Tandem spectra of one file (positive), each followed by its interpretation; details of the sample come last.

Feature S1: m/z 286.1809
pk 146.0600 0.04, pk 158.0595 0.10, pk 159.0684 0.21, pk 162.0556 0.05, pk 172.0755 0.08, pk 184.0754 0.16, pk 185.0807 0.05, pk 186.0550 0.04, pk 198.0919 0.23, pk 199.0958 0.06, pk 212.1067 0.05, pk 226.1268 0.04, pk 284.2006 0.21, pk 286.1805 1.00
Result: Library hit: CCCCCC=CCc1c(C)c(O)c2ccccc2[n+]1[O-]; C18H23NO2; [M+H]+. A positional isomer or stereoisomer could give the same spectrum. RT = 444 s.
Assigned peaks: 146.0600 C9H8NO+; 158.0595 C10H8NO+; 159.0684 C10H9NO+•; 162.0556 C9H8NO2+; 172.0755 C11H10NO+; 184.0754 C12H10NO+; 186.0550 C11H8NO2+; 198.0919 C13H12NO+ (loss of C5H12O); 212.1067 C14H14NO+ (loss of C4H10O); 286.1805 precursor

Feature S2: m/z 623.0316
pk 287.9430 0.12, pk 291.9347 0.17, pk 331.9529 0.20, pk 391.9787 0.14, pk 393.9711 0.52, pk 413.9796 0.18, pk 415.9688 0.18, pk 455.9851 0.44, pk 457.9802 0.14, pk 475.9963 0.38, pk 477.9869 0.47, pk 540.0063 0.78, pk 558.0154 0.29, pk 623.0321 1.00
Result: No confident match or formula. RT = 444 s

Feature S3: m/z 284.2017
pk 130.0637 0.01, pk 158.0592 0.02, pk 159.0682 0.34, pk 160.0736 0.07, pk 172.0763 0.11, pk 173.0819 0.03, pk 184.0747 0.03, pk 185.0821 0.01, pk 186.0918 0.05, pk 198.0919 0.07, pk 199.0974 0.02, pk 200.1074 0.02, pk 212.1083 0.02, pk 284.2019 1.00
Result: The ion is C19H26NO+. RT = 455 s.
Assigned peaks: 158.0592 C10H8NO+; 159.0682 C10H9NO+•; 172.0763 C11H10NO+; 184.0747 C12H10NO+; 186.0918 C12H12NO+ (loss of C7H14); 198.0919 C13H12NO+ (loss of C6H14); 200.1074 C13H14NO+ (loss of C6H12); 212.1083 C14H14NO+ (loss of C5H12); 284.2019 precursor

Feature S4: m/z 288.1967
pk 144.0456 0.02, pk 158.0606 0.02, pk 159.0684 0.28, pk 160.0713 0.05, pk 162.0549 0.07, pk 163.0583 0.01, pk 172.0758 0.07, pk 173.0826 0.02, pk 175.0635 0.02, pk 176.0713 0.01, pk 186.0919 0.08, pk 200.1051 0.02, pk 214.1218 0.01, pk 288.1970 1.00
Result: The ion is C18H26NO2+. Likely class: Quinolines and derivatives. RT = 458 s.
Assigned peaks: 158.0606 C10H8NO+; 159.0684 C10H9NO+•; 162.0549 C9H8NO2+; 172.0758 C11H10NO+; 176.0713 C10H10NO2+; 186.0919 C12H12NO+; 214.1218 C14H16NO+ (loss of C4H10O); 288.1970 precursor

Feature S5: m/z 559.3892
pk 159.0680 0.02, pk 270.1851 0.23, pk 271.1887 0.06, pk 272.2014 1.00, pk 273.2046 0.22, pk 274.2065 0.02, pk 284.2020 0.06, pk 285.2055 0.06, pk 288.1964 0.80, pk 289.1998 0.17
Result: Unknown. RT = 458 s

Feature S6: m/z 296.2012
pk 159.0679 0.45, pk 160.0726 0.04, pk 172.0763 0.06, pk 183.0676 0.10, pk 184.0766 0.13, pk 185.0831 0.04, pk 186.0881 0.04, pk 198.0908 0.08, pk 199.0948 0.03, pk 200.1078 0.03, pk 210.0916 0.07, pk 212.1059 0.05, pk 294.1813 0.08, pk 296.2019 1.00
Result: The ion is C20H26NO+. Likely class: Quinolines and derivatives. RT = 465 s.
Assigned peaks: 159.0679 C10H9NO+•; 172.0763 C11H10NO+; 183.0676 C12H9NO+•; 184.0766 C12H10NO+; 198.0908 C13H12NO+ (loss of C7H14); 200.1078 C13H14NO+ (loss of C7H12); 210.0916 C14H12NO+ (loss of C6H14); 212.1059 C14H14NO+ (loss of C6H12); 296.2019 precursor

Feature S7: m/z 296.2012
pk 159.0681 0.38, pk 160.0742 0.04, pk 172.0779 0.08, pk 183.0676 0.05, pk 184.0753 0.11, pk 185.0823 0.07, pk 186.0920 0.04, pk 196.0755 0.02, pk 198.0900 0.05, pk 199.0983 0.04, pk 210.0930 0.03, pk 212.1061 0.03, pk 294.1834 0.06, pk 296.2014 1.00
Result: The ion is C20H26NO+. Likely class: Quinolines and derivatives. RT = 467 s.
Assigned peaks: 159.0681 C10H9NO+•; 183.0676 C12H9NO+•; 184.0753 C12H10NO+; 186.0920 C12H12NO+; 196.0755 C13H10NO+; 199.0983 C13H13NO+•; 212.1061 C14H14NO+ (loss of C6H12); 296.2014 precursor

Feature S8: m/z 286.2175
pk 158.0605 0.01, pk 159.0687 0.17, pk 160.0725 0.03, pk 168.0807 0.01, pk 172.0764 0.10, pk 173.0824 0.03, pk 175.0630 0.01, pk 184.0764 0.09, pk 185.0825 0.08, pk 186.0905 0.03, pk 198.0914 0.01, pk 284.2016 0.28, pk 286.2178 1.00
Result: Level 4: C19H28NO+. RT = 482 s.
Assigned peaks: 159.0687 C10H9NO+•; 172.0764 C11H10NO+; 186.0905 C12H12NO+; 286.2178 precursor

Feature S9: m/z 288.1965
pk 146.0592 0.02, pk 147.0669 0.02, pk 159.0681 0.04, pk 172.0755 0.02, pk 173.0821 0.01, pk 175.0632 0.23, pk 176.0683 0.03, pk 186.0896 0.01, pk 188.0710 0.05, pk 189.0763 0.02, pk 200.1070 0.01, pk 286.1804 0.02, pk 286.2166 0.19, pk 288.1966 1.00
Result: The ion is C18H26NO2+. RT = 491 s.
Assigned peaks: 146.0592 C9H8NO+; 159.0681 C10H9NO+•; 172.0755 C11H10NO+; 175.0632 C10H9NO2+•; 188.0710 C11H10NO2+; 288.1966 precursor

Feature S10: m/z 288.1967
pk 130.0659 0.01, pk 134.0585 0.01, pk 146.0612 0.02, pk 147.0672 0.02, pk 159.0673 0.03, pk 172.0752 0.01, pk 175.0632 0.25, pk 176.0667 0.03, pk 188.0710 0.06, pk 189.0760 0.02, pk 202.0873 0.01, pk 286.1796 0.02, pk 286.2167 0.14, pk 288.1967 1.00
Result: The ion is C18H26NO2+. Likely class: Quinolines and derivatives. RT = 492 s.
Assigned peaks: 159.0673 C10H9NO+•; 172.0752 C11H10NO+; 175.0632 C10H9NO2+•; 188.0710 C11H10NO2+; 288.1967 precursor

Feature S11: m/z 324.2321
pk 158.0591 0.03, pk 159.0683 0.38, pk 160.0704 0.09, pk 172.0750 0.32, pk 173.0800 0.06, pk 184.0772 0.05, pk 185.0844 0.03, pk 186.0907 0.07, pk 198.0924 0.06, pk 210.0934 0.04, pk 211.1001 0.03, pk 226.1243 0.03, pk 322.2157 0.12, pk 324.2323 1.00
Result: The ion is C22H30NO+. Likely class: Quinolines and derivatives. RT = 496 s.
Assigned peaks: 159.0683 C10H9NO+•; 172.0750 C11H10NO+; 186.0907 C12H12NO+; 198.0924 C13H12NO+; 324.2323 precursor

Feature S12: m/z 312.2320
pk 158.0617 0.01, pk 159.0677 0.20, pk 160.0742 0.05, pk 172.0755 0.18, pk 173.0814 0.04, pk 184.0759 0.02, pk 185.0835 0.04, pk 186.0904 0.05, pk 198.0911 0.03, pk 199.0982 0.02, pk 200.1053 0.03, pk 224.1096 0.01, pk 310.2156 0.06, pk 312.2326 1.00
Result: The ion is C21H30NO+. Likely class: Quinolines and derivatives. RT = 501 s.
Assigned peaks: 159.0677 C10H9NO+•; 172.0755 C11H10NO+; 184.0759 C12H10NO+; 185.0835 C12H11NO+•; 186.0904 C12H12NO+; 198.0911 C13H12NO+; 199.0982 C13H13NO+•; 312.2326 precursor

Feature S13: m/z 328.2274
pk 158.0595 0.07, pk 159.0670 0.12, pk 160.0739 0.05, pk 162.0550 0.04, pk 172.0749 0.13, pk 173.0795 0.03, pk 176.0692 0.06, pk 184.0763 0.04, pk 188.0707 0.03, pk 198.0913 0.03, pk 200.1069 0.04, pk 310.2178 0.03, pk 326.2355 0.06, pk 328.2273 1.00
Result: Ion C21H30NO2+, likely [M+H]+ of C21H29NO2; structure open. RT = 505 s.
Chance of each structure for C21H29NO2 [M+H]+: 0.13 CCCCCCC=CCCCCc1cc(O)c2ccccc2[n+]1[O-] (in silico); 0.08 1-hydroxy-3-methyl-2-[(E)-undec-2-enyl]quinolin-4-one, CCCCCCCCC=CCc1c(C)c(=O)c2ccccc2n1O; 0.79 not listed
Assigned peaks: 158.0595 C10H8NO+; 162.0550 C9H8NO2+; 172.0749 C11H10NO+; 184.0763 C12H10NO+; 188.0707 C11H10NO2+; 198.0913 C13H12NO+; 200.1069 C13H14NO+; 310.2178 C21H28NO+ (loss of H2O); 328.2273 precursor

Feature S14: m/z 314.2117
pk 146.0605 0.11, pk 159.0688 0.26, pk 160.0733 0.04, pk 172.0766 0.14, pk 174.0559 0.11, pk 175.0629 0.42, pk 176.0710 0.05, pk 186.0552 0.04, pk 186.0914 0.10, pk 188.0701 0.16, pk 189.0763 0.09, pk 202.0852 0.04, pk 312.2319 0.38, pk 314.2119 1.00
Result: Ion C20H28NO2+, likely [M+H]+ of C20H27NO2; structure open. Likely class: Quinolines and derivatives. RT = 516 s.
Chance of each structure for C20H27NO2 [M+H]+: 0.19 1-hydroxy-2-[(Z)-undec-4-enyl]quinolin-4-one, CCCCCCC=CCCCc1cc(=O)c2ccccc2n1O; 0.04 1-methoxy-3-methyl-2-[(E)-non-2-enyl]quinolin-4-one, CCCCCCC=CCc1c(C)c(=O)c2ccccc2n1OC; 0.77 not listed
Assigned peaks: 146.0605 C9H8NO+; 159.0688 C10H9NO+•; 172.0766 C11H10NO+; 174.0559 C10H8NO2+; 175.0629 C10H9NO2+•; 176.0710 C10H10NO2+; 186.0552 C11H8NO2+; 186.0914 C12H12NO+; 188.0701 C11H10NO2+; 202.0852 C12H12NO2+; 314.2119 precursor

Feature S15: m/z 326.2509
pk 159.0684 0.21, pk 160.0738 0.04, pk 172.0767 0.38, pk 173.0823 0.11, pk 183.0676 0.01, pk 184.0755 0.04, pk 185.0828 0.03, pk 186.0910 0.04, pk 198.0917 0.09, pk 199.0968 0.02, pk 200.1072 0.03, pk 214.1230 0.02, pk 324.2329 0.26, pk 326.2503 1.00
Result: Ion C22H32NO+, likely [M+H]+ of C22H31NO; structure open. Likely class: Quinolines and derivatives. RT = 525 s.
Chance of each structure for C22H31NO [M+H]+: 0.30 2-[(E)-tridec-4-enyl]-1H-quinolin-4-one, CCCCCCCCC=CCCCc1cc(=O)c2ccccc2[nH]1; 0.70 not listed
Assigned peaks: 159.0684 C10H9NO+•; 172.0767 C11H10NO+; 184.0755 C12H10NO+; 186.0910 C12H12NO+; 198.0917 C13H12NO+; 200.1072 C13H14NO+; 326.2503 precursor

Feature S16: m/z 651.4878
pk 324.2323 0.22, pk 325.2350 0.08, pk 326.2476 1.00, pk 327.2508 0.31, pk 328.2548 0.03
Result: The ion is C44H63N2O2+. Likely class: Quinolines and derivatives. RT = 531 s.
Assigned peaks: 324.2323 C22H30NO+; 326.2476 C22H32NO+

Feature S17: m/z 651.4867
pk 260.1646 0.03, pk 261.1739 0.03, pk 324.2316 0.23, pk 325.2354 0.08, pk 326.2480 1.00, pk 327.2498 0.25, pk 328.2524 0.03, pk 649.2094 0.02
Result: The ion is C44H63N2O2+. Likely class: Quinolines and derivatives. RT = 533 s.
Assigned peaks: 324.2316 C22H30NO+; 326.2480 C22H32NO+

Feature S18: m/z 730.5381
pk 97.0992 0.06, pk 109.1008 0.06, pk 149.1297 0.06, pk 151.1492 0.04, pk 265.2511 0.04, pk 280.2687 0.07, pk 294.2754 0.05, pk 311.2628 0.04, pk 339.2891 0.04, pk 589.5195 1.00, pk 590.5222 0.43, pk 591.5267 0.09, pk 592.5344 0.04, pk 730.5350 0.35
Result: Fragments are those of a phosphatidylethanolamine. Mass fits PE 35:2, C40H76NO8P, as [M+H]+. Sum composition; the individual chains are not resolved. RT = 709 s.
Assigned peaks: 109.1008 C8H13+; 151.1492 C11H19+; 339.2891 C21H39O3+; 589.5195 C38H69O4+; 730.5350 precursor

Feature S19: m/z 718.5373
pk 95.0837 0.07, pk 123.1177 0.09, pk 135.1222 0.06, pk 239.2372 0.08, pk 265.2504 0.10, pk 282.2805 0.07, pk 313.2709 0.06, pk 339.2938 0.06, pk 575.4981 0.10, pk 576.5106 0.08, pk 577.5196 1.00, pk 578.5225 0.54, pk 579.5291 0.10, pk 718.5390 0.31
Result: [M+H]+ of PE 34:1, C39H76NO8P (rule-based lipid annotation). RT = 714 s.
Assigned peaks: 123.1177 C9H15+; 239.2372 C16H31O+; 282.2805 C18H36NO+; 576.5106 C33H71NO4P+; 577.5196 C37H69O4+

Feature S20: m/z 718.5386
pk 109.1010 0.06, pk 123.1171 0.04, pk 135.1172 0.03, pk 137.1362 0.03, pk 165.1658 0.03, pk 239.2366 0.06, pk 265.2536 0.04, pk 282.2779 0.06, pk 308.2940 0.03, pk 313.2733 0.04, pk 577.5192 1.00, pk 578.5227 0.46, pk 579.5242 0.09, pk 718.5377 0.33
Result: Fragments are those of a phosphatidylethanolamine. Mass fits PE 34:1, C39H76NO8P, as [M+H]+. RT = 724 s.
Assigned peaks: 109.1010 C8H13+; 239.2366 C16H31O+; 282.2779 C18H36NO+; 313.2733 C19H37O3+; 577.5192 C37H69O4+; 718.5377 precursor

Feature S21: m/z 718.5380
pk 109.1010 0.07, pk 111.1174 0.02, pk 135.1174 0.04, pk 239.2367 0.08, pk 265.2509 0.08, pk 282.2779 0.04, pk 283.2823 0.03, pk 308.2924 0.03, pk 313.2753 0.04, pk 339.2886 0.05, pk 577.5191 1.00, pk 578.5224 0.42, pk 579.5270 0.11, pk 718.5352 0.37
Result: Level 3: PE 34:1 | C39H76NO8P | [M+H]+. RT = 756 s.
Assigned peaks: 109.1010 C8H13+; 135.1174 C10H15+; 239.2367 C16H31O+; 282.2779 C18H36NO+; 313.2753 C19H37O3+; 339.2886 C21H39O3+; 577.5191 C37H69O4+; 718.5352 precursor

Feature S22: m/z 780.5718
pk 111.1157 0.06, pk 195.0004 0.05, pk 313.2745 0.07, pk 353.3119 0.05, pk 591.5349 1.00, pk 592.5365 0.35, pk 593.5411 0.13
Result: PG 35:1, C41H79O10P, [M+NH4]+; phosphatidylglycerol (or its isomer BMP) by its class-specific fragments. Sum composition; the individual chains are not resolved. RT = 761 s.
Assigned peaks: 313.2745 C19H37O3+; 591.5349 C38H71O4+

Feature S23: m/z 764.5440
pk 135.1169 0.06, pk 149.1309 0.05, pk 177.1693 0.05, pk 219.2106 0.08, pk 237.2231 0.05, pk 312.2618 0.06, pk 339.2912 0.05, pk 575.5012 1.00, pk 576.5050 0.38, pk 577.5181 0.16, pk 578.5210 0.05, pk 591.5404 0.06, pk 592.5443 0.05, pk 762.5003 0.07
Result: phosphatidylglycerol (or its isomer BMP); PG 34:2; C40H75O10P; [M+NH4]+. Only the total of carbons and double bonds is known. RT = 777 s.
Assigned peaks: 135.1169 C10H15+; 219.2106 C16H27+; 339.2912 C21H39O3+; 575.5012 C37H67O4+; 577.5181 C37H69O4+; 592.5443 C34H75NO4P+

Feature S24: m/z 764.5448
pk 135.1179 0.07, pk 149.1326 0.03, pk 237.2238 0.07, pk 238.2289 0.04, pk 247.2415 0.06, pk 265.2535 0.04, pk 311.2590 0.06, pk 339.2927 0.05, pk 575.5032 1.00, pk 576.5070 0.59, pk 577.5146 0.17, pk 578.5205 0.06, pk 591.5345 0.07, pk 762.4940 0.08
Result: phosphatidylglycerol (or its isomer BMP); PG 34:2; C40H75O10P; [M+NH4]+. Only the total of carbons and double bonds is known. RT = 779 s.
Assigned peaks: 135.1179 C10H15+; 247.2415 C18H31+; 311.2590 C19H35O3+; 575.5032 C37H67O4+; 591.5345 C38H71O4+

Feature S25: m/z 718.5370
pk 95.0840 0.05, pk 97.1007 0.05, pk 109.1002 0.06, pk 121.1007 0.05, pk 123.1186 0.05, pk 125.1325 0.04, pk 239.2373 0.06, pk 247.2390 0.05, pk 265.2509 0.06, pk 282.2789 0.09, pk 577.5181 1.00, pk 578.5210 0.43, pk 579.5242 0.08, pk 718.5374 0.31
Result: PE 34:1, C39H76NO8P, [M+H]+; phosphatidylethanolamine by its class-specific fragments. Sum composition; the individual chains are not resolved. RT = 788 s.
Assigned peaks: 97.1007 C7H13+; 121.1007 C9H13+; 125.1325 C9H17+; 239.2373 C16H31O+; 282.2789 C18H36NO+; 577.5181 C37H69O4+; 718.5374 precursor

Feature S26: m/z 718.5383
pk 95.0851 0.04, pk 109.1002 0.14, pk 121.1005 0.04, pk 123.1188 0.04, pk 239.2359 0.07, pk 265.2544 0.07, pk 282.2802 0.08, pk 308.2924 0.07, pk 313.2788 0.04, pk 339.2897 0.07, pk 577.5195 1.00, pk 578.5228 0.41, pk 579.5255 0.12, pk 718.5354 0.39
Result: Level 3: PE 34:1 | C39H76NO8P | [M+H]+. Only the total of carbons and double bonds is known. RT = 790 s.
Assigned peaks: 121.1005 C9H13+; 239.2359 C16H31O+; 265.2544 C18H33O+; 282.2802 C18H36NO+; 339.2897 C21H39O3+; 577.5195 C37H69O4+; 718.5354 precursor

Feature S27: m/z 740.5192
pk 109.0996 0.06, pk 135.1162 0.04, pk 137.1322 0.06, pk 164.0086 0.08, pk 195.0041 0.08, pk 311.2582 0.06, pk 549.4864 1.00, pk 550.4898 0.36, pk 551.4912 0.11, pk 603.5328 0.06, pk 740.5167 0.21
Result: Lipid PE 34:1 (C39H76NO8P, [M+Na]+); chains and positions are not fixed. This ion alone may not settle the call. RT = 790 s.
Assigned peaks: 135.1162 C10H15+; 137.1322 C10H17+; 164.0086 C2H8NNaO4P+; 195.0041 C3H9NaO6P+; 311.2582 C19H35O3+; 603.5328 C37H72NaO4+; 740.5167 precursor

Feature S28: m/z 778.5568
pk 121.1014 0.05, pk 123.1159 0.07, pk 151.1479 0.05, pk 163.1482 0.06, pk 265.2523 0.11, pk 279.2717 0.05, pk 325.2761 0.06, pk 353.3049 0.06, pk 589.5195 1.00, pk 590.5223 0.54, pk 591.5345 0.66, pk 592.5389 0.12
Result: Fragments are those of a phosphatidylglycerol (or its isomer BMP). Mass fits PG 35:2, C41H77O10P, as [M+NH4]+. Only the total of carbons and double bonds is known. RT = 818 s.
Assigned peaks: 121.1014 C9H13+; 151.1479 C11H19+; 163.1482 C12H19+; 265.2523 C18H33O+; 353.3049 C22H41O3+; 589.5195 C38H69O4+; 591.5345 C38H71O4+

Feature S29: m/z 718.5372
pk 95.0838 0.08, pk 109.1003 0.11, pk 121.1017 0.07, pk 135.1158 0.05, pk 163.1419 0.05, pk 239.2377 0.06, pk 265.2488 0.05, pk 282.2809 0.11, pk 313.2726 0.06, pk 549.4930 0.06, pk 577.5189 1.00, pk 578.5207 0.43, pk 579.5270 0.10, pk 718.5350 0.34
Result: Lipid: PE 34:1 (C39H76NO8P, [M+H]+). RT = 819 s.
Assigned peaks: 109.1003 C8H13+; 121.1017 C9H13+; 239.2377 C16H31O+; 282.2809 C18H36NO+; 313.2726 C19H37O3+; 577.5189 C37H69O4+; 718.5350 precursor

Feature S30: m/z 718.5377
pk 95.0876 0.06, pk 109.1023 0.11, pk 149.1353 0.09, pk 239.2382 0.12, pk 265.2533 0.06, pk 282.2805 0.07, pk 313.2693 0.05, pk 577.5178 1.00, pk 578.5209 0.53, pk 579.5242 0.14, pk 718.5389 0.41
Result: Level 3: PE 34:1 | C39H76NO8P | [M+H]+. RT = 821 s.
Assigned peaks: 109.1023 C8H13+; 239.2382 C16H31O+; 265.2533 C18H33O+; 282.2805 C18H36NO+; 577.5178 C37H69O4+; 718.5389 precursor

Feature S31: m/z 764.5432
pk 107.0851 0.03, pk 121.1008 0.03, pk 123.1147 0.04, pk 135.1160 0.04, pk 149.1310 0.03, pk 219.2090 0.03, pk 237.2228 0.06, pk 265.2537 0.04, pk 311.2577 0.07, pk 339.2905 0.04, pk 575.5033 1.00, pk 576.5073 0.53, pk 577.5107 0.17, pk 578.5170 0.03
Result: Level 3: PG 34:2 | C40H75O10P | [M+NH4]+. RT = 821 s.
Assigned peaks: 135.1160 C10H15+; 237.2228 C16H29O+; 265.2537 C18H33O+; 311.2577 C19H35O3+; 575.5033 C37H67O4+

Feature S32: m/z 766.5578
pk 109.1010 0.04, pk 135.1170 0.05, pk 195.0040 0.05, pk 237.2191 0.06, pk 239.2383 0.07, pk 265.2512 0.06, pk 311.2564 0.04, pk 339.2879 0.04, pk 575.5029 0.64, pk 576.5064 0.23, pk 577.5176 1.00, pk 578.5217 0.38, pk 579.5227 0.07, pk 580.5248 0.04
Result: PG 34:1, C40H77O10P, [M+NH4]+; phosphatidylglycerol (or its isomer BMP) by its class-specific fragments. RT = 835 s.
Assigned peaks: 135.1170 C10H15+; 239.2383 C16H31O+; 265.2512 C18H33O+; 575.5029 C37H67O4+; 577.5176 C37H69O4+

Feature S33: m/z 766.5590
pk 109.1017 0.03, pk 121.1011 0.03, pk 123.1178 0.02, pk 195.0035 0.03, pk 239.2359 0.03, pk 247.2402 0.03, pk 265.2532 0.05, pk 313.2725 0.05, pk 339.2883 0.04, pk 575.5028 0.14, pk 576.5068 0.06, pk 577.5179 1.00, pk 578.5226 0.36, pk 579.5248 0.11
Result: Fragments are those of a phosphatidylglycerol (or its isomer BMP). Mass fits PG 34:1, C40H77O10P, as [M+NH4]+. Sum composition; the individual chains are not resolved. RT = 843 s.
Assigned peaks: 265.2532 C18H33O+; 313.2725 C19H37O3+; 339.2883 C21H39O3+; 575.5028 C37H67O4+; 577.5179 C37H69O4+

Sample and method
Sample origin: Pseudomonas aeruginosa
Acquired on: maXis 4G
Material: microbial isolate extract
Title: Subset of metabolome from diseased human lung for protocol example
Keywords: diseased human lung metabolome
